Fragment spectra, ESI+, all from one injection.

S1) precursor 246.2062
246.206/100.00 "precursor"
241.998/3.88
230.103/8.76
229.119/2.45
223.987/2.65
184.097/12.23
175.107/2.33
172.060/1.40
156.102/4.28
156.065/1.34
146.118/19.87 "C7H16NO2+"
130.050/10.50
129.091/1.34
126.055/3.31
123.117/4.57 "C9H15+"
118.086/44.26 "C5H12NO2+"
116.071/1.43
115.039/2.22
114.055/7.51 "C5H8NO2+"
106.086/9.39 "C4H12NO2+"
102.091/34.77 "C5H12NO+"
102.055/3.26 "C4H8NO2+"
86.097/12.77 "C5H12N+"
85.065/2.83 "C5H9O+"
84.960/4.37
84.081/3.19 "C5H10N+"
84.045/23.91 "C4H6NO+"
73.029/7.46 "C3H5O2+"
72.081/65.48 "C4H10N+"
70.065/7.21 "C4H8N+"
62.060/5.36 "C2H8NO+"
56.965/6.99
55.055/2.70 "C4H7+"
Result: The ion is C13H28NO3+. (p = 0.99). Eluted at 0.4 min.

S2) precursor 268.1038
268.104/4.07 "precursor"
153.061/2.33
152.057/100.00 "C5H6N5O+"
137.046/11.68 "C5H5N4O+"
136.062/54.05 "C5H6N5+"
117.055/3.73
Result: C10H14N5O4+; most likely C10H13N5O4 as [M+H]+. No structure assigned. Likely class: Purine nucleosides. (p = 0.98). Eluted at 0.4 min.
Chance of each structure for C10H13N5O4 [M+H]+: 14% 2'-Deoxyguanosine, N=c1nc(O)c2ncn(C3CC(O)C(CO)O3)c2[nH]1; 86% none of these

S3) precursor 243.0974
225.124/3.90
197.129/2.28
128.054/2.80
127.050/100.00 "C5H7N2O2+ (*n1cc(C)c(O)nc1=O)"
117.055/26.17 "C5H9O3+ (*C1CC(O)C(CO)O1)"
116.071/3.23
114.055/2.15
113.035/2.97
110.024/2.42 "C5H4NO2+"
99.044/15.83 "C5H7O2+"
86.096/2.34
84.960/3.21
81.034/5.92 "C5H5O+"
73.029/4.67 "C3H5O2+"
72.081/2.29
71.050/3.31 "C4H7O+"
70.065/3.80
69.034/5.21 "C4H5O+"
56.965/2.54
Result: Neutral formula C10H14N2O5 ([M+H]+); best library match Thymidine, SMILES Cc1cn(C2CC(O)C(CO)O2)c(=O)nc1O. Compound class: Nucleosides, nucleotides, and analogues / Pyrimidine nucleosides. Eluted at 0.5 min.

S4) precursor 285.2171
285.217/100.00 "precursor"
239.149/22.77
232.037/4.14
212.128/7.35 "C11H18NO3+ (loss of C4H11N)"
184.133/17.64 "C10H18NO2+"
173.092/39.75 "C7H13N2O3+"
152.003/3.89
140.144/15.54 "C9H18N+"
133.086/8.62
123.117/16.38 "C9H15+"
116.071/14.64 "C5H10NO2+"
102.092/7.26 "C5H12NO+"
89.060/34.74
86.097/7.43 "C5H12N+"
73.029/6.19 "C3H5O2+"
70.065/21.22 "C4H8N+"
58.066/52.73 "C3H8N+"
Result: C15H29N2O3+; most likely C15H28N2O3 as [M+H]+. No structure assigned. (p = 0.74). Eluted at 0.8 min.

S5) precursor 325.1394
308.113/6.40 "C15H18NO6+ (loss of NH3)"
196.097/73.68 "C10H14NO3+"
183.150/5.05
179.070/84.86 "C10H11O3+"
167.803/4.58
147.044/11.10 "C9H7O2+"
137.060/51.90 "C8H9O2+"
136.076/100.00 "C8H10NO+"
119.049/6.54 "C8H7O+"
95.050/4.91 "C6H7O+"
84.045/21.01 "C4H6NO+"
70.066/21.64
50.081/3.53
Result: Level 3: related to the [M+H]+ ion of Glutamyltyrosine, NC(CCC(O)=NC(Cc1ccc(O)cc1)C(=O)O)C(=O)O, with +CH2 (+14.0157 Da). Formula C15H20N2O6, [M+H]+. Most simply one more CH2 (methylated form or homolog), position undetermined. Treat the relationship as a lead only. Eluted at 1.5 min.

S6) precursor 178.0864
178.085/9.94 "precursor"
172.952/2.55
155.975/4.59
147.063/4.84
146.961/5.60
146.060/100.00 "C9H8NO+ (loss of CH4O)"
128.951/9.27
119.049/25.29 "C8H7O+ (loss of C2H5NO)"
118.065/21.78 "C8H8N+ (loss of C2H4O2)"
91.054/7.07 "C7H7+ (loss of C3H5NO2)"
88.022/2.58
81.070/2.01
73.029/9.92 "C3H5O2+"
58.066/10.27 "C3H8N+"
56.965/2.54
55.935/2.47
Result: The ion is C10H12NO2+. (p = 0.99). Eluted at 1.5 min.

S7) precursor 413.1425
281.099/93.55 "C10H13N6O4+ (*n1cnc2c(NC(=O)NC(C(=O)O)C(C)O)ncnc21)"
162.041/71.19 "C6H4N5O+"
136.062/100.00 "C5H6N5+ protonated adenine"
120.066/8.57 "C4H10NO3+ (*NC(C(=O)O)C(C)O)"
74.060/3.87 "C3H8NO+"
72.081/7.73
70.066/7.05
Result: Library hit: N6-Threonylcarbamoyladenosine; C15H20N6O8; [M+H]+; CC(O)C(NC(=O)Nc1ncnc2c1ncn2C1OC(CO)C(O)C1O)C(=O)O. Regioisomers cannot be ruled out by MS2. Class: Nucleosides, nucleotides, and analogues / Purine nucleosides. Eluted at 1.5 min.

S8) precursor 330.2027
330.203/35.64 "precursor"
314.128/3.38
293.761/3.24
232.928/3.14
229.155/97.71 "C11H21N2O3+"
199.107/23.05 "C9H15N2O3+"
187.144/20.83 "C9H19N2O2+"
171.113/35.42 "C8H15N2O2+"
155.082/5.49 "C7H11N2O2+"
153.103/3.31
132.103/4.98 "C6H14NO2+"
116.071/11.43 "C5H10NO2+"
86.891/2.69
86.097/5.90 "C5H12N+"
74.060/12.46 "C3H8NO+"
72.081/3.08
71.069/3.27
70.065/100.00 "C4H8N+"
Result: C15H28N3O5+; most likely C15H27N3O5 as [M+H]+. No structure assigned. (p = 0.97). Eluted at 1.4 min.
Chance of each structure for C15H27N3O5 [M+H]+: 50% Thr-Pro-Ile, CCC(C)C(NC(=O)C1CCCN1C(=O)C(N)C(C)O)C(=O)O; 9% Thr-Pro-Leu, CC(C)CC(NC(=O)C1CCCN1C(=O)C(N)C(C)O)C(=O)O; 41% none of these

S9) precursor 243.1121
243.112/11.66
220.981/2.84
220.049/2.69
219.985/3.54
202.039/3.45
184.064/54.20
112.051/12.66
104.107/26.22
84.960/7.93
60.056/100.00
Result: Unassigned. Eluted at 0.3 min.

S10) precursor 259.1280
243.135/2.48
242.150/8.82
242.102/22.74 "C11H16NO5+ (loss of NH3)"
241.119/2.34
213.123/4.30 "C10H17N2O3+ (loss of CH2O2)"
197.129/4.30 "C10H17N2O2+ (loss of CH2O3)"
171.113/5.22 "C8H15N2O2+ (loss of C3H4O3)"
157.134/10.82 "C8H17N2O+"
147.077/2.58
143.118/5.11 "C7H15N2O+"
138.055/4.61 "C7H8NO2+"
130.086/100.00 "C6H12NO2+"
130.050/5.80 "C5H8NO3+"
128.071/5.76 "C6H10NO2+"
127.123/4.54 "C7H15N2+"
127.050/7.17 "C5H7N2O2+"
116.070/2.00
98.060/4.42 "C5H8NO+"
86.097/56.30 "C5H12N+"
84.081/48.78 "C5H10N+"
84.045/19.25 "C4H6NO+"
70.065/2.14
Result: C11H19N2O5+; most likely C11H18N2O5 as [M+H]+. No structure assigned. Likely class: Carboxylic acids and derivatives. (p = 0.92). Eluted at 0.5 min.

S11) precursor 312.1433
295.118/11.99 "C15H19O6+ (loss of NH3)"
284.198/3.39
280.106/3.21
277.108/15.16 "C15H17O5+ (loss of H2O + NH3)"
259.097/58.79 "C15H15O4+ (loss of 2 H2O + NH3)"
249.113/21.08 "C14H17O4+ (loss of CH5NO2)"
248.901/6.38
235.098/3.29 "C13H15O4+ (loss of C2H7NO2)"
231.102/26.78 "C14H15O3+ (loss of CH7NO3)"
219.066/13.13
218.089/5.96
217.086/100.00 "C13H13O3+ (loss of C2H9NO3)"
215.107/17.94 "C14H15O2+ (loss of CH7NO4)"
213.092/11.98 "C14H13O2+ (loss of CH9NO4)"
208.085/3.75
207.065/4.91
203.107/13.00 "C13H15O2+"
199.076/16.17 "C13H11O2+"
191.071/5.00
189.091/35.94 "C12H13O2+"
187.113/10.19
185.097/3.86
173.096/4.06 "C12H13O+"
173.060/3.25
171.080/26.12 "C12H11O+"
163.076/3.23
161.097/10.23 "C11H13O+"
147.081/5.85 "C10H11O+"
145.065/3.80 "C10H9O+"
123.044/4.48
89.060/9.00
87.044/4.09
84.960/3.73
81.070/3.46
73.029/5.32
57.034/3.32
Result: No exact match. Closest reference: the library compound, C=C1C(=O)OC2C1CCC(C)C1(CCC(=O)O1)C2(C)O ([M+NH4]+ 298.1649), shifted by +13.9793 (+O -H2). So [M+NH4]+ of C15H18O6. Treat the relationship as a lead only. Eluted at 1.7 min.

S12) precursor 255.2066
255.207/100.00 "precursor"
250.939/1.42
238.180/5.14 "C14H24NO2+ (loss of NH3)"
237.233/1.80
232.928/3.00
204.934/1.31
183.121/0.79
182.118/17.86 "C10H16NO2+ (loss of C4H11N)"
176.938/1.00
158.928/0.74
154.123/2.32 "C9H16NO+"
140.143/7.05 "C9H18N+"
123.117/6.72 "C9H15+"
120.081/0.78
116.071/6.30 "C5H10NO2+"
84.960/1.43
84.081/0.76
58.066/23.97 "C3H8N+"
Result: The ion is C14H27N2O2+. (p = 0.99). Eluted at 0.5 min.

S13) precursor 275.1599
275.160/9.95 "precursor"
258.134/11.49 "C12H20NO5+ (loss of NH3)"
212.128/6.63 "C11H18NO3+ (loss of CH5NO2)"
198.112/5.36 "C10H16NO3+ (loss of C2H7NO2)"
184.133/3.57 "C10H18NO2+ (loss of C2H5NO3)"
147.121/2.20
146.118/75.34 "C7H16NO2+"
130.050/9.37 "C5H8NO3+"
127.075/2.52
87.100/2.55
86.097/100.00 "C5H12N+"
85.065/2.75
84.045/23.65 "C4H6NO+"
Result: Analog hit: gamma-Glutamylleucine | CC(C)CC(NC(=O)CCC(N)C(=O)O)C(=O)O | [M+H]+ | delta +14.0157 | +CH2. Ion C12H23N2O5+, neutral C12H22N2O5. Likely change: one more CH2 (methylated form or homolog). Eluted at 1.8 min.

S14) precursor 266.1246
266.125/93.26 "precursor"
235.102/5.90
234.099/100.00 "C10H12N5O2+ (loss of CH4O)"
221.067/3.59
206.104/6.94 "C9H12N5O+ (loss of C2H4O2)"
193.072/2.86
121.084/2.34
120.081/12.78 "C8H10N+"
Result: Best ion formula, uncertain: C11H16N5O3+. (p = 0.58). Eluted at 1.5 min.

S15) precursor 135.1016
107.086/8.66
107.049/2.41
97.008/2.37
91.054/8.29
84.960/7.27
79.055/5.35
73.065/5.19 "C4H9O+ (loss of C2H6O2)"
73.029/5.53 "C3H5O2+ (loss of C3H10O)"
72.938/2.36
59.050/100.00 "C3H7O+ (loss of C3H8O2)"
57.034/2.06
56.965/10.57
55.935/2.52
Result: C6H15O3+; most likely C6H14O3 as [M+H]+. No structure assigned. Likely class: Organooxygen compounds. (p = 0.98). Eluted at 0.7 min.
Chance of each structure for C6H14O3 [M+H]+: 4% Diglyme, COCCOCCOC; 3% poly(propylene glycol) macromolecule, CC(O)COC(C)CO; 3% 1,1'-oxydi-2-propanol, CC(O)COCC(C)O; 90% none of these

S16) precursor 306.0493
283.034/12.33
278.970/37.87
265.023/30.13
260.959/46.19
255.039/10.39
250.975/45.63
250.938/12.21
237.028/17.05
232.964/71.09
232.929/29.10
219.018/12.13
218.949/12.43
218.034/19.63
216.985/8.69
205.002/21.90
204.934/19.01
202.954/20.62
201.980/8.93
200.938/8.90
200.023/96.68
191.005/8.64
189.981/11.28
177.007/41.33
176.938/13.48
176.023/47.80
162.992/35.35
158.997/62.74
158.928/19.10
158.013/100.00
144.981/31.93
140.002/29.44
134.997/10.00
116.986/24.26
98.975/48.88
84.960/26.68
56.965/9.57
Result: No annotation. Eluted at 0.3 min.

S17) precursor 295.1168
295.117/18.91 "precursor"
277.107/9.77 "C15H17O5+ (loss of H2O)"
259.097/42.75 "C15H15O4+ (loss of 2 H2O)"
249.112/18.84 "C14H17O4+ (loss of CH2O2)"
231.101/27.15 "C14H15O3+ (loss of CH2O2 + H2O)"
219.066/13.20 "C12H11O4+ (loss of C3H8O2)"
218.090/7.77
217.086/100.00 "C13H13O3+ (loss of C2H6O3)"
215.107/20.46 "C14H15O2+ (loss of CH4O4)"
213.092/16.49 "C14H13O2+ (loss of CH6O4)"
207.101/3.85
203.106/3.66
199.075/18.05 "C13H11O2+ (loss of C2H8O4)"
191.071/12.14 "C11H11O3+"
189.091/42.77 "C12H13O2+"
187.111/9.64 "C13H15O+"
185.097/9.05 "C13H13O+"
175.112/3.43
175.076/9.93 "C11H11O2+"
173.097/4.38 "C12H13O+"
173.060/4.77 "C11H9O2+"
171.080/32.32 "C12H11O+"
163.076/3.54
161.095/14.88 "C11H13O+"
149.060/3.28
147.081/16.44 "C10H11O+"
145.065/13.00 "C10H9O+"
143.086/9.72 "C11H11+"
136.076/3.29
133.102/4.38 "C10H13+"
133.065/3.98
123.044/13.72 "C7H7O2+"
120.081/3.72
111.044/4.16 "C6H7O2+"
91.054/3.25
86.097/4.17
Result: C15H19O6+; most likely C15H18O6 as [M+H]+. No structure assigned. (p = 0.96). Eluted at 1.7 min.

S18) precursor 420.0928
386.061/8.84
385.056/100.00 "C19H13O9+ (loss of H2O + NH3)"
368.049/2.12
367.046/31.91 "C19H11O8+ (loss of 2 H2O + NH3)"
357.062/5.15 "C18H13O8+ (loss of CH5NO2)"
340.054/5.82
339.050/56.40 "C18H11O7+ (loss of CH7NO3)"
324.027/8.17
321.039/4.08
311.053/5.24
296.032/2.07
295.059/11.74 "C17H11O5+"
293.045/4.84 "C17H9O5+"
283.060/2.07
279.029/3.87
267.066/4.97 "C16H11O4+"
265.049/3.92
237.055/8.26 "C15H9O3+"
211.076/2.19
209.009/4.27 "C9H5O6+"
181.013/7.26 "C8H5O5+"
175.039/4.66 "C10H7O3+"
160.052/21.37 "C10H8O2+•"
Result: C19H18NO10+; most likely C19H14O10 as [M+NH4]+. No structure assigned. (p = 0.99). Eluted at 2.0 min.

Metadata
Source given for the study: environmental samples
Mass spectrometer: Q Exactive
Preparation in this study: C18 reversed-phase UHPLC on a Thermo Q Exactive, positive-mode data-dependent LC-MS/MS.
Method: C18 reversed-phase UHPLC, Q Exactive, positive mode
Study: EMP 500 Metabolomics
